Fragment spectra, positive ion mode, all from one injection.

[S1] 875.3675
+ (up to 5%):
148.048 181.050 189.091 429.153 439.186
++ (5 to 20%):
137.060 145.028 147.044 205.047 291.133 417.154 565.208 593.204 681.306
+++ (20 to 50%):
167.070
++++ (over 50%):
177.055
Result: Not annotated. Retention time: 3.8 min.

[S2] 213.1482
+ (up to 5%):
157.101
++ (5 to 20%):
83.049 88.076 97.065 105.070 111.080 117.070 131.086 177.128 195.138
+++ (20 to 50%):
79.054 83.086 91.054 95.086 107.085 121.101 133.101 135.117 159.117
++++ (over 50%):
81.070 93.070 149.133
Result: Composition C12H21O3+; not identified further. Retention time: 3.8 min.
Annotated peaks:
  195.138 = C12H19O2+ (loss of H2O)
  177.128 = C12H17O+ (loss of 2 H2O)
  159.117 = C12H15+ (loss of 3 H2O)
  149.133 = C11H17+ (loss of CH2O2 + H2O)
  135.117 = C10H15+ (loss of C2H6O3)
  133.101 = C10H13+ (loss of C2H8O3)
  131.086 = C10H11+ (loss of C2H10O3)
  121.101 = C9H13+ (loss of C3H8O3)
  117.070 = C9H9+ (loss of C3H12O3)
  111.080 = C7H11O+
  107.085 = C8H11+
  105.070 = C8H9+
  97.065 = C6H9O+
  95.086 = C7H11+
  93.070 = C7H9+
  91.054 = C7H7+
  83.086 = C6H11+
  83.049 = C5H7O+
  81.070 = C6H9+
  79.054 = C6H7+

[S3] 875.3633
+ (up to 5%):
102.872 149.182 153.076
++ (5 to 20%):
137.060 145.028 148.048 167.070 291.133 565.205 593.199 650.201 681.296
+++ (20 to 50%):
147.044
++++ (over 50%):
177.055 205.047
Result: No annotation. Retention time: 3.8 min.

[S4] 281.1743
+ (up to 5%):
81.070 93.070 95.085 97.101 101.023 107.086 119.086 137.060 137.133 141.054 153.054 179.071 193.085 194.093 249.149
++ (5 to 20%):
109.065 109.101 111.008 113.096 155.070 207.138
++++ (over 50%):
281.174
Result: Likely formula C16H24O4 ([M+H]+, ion C16H25O4+). Retention time: 3.8 min.
Annotated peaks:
  281.174 = C16H25O4+ (precursor)
  249.149 = C15H21O3+ (loss of CH4O)
  207.138 = C13H19O2+ (loss of C3H6O2)
  194.093 = C11H14O3+•
  193.085 = C11H13O3+ (loss of C5H12O)
  179.071 = C10H11O3+
  155.070 = C8H11O3+
  153.054 = C8H9O3+
  141.054 = C7H9O3+
  137.133 = C10H17+
  137.060 = C8H9O2+
  119.086 = C9H11+
  113.096 = C7H13O+
  111.008 = C5H3O3+
  109.101 = C8H13+
  109.065 = C7H9O+
  107.086 = C8H11+
  101.023 = C4H5O3+
  97.101 = C7H13+
  95.085 = C7H11+
  93.070 = C7H9+
  81.070 = C6H9+
Ranked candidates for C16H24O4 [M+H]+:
  Fusarester D, CCC(CO)CC(C)C=C(C)c1cc(=O)cc(OC)o1: 0.24
  COc1cc(=O)cc(C(C)=CC(C)CC(C)CCO)o1: 0.06
  other: 0.70

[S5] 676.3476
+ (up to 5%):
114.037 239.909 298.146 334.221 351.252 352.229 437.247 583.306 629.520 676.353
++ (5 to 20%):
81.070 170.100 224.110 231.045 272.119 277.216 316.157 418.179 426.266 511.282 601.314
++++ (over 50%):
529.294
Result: No annotation. Retention time: 3.9 min.

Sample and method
Organism or sample type: Zea mays, Bacillus subtilis
Instrument: Q-Exactive
Preparation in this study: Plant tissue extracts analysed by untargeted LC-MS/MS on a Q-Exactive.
Material: seed
Time: time point T4
Dataset: Corn Time Laps II
Keywords: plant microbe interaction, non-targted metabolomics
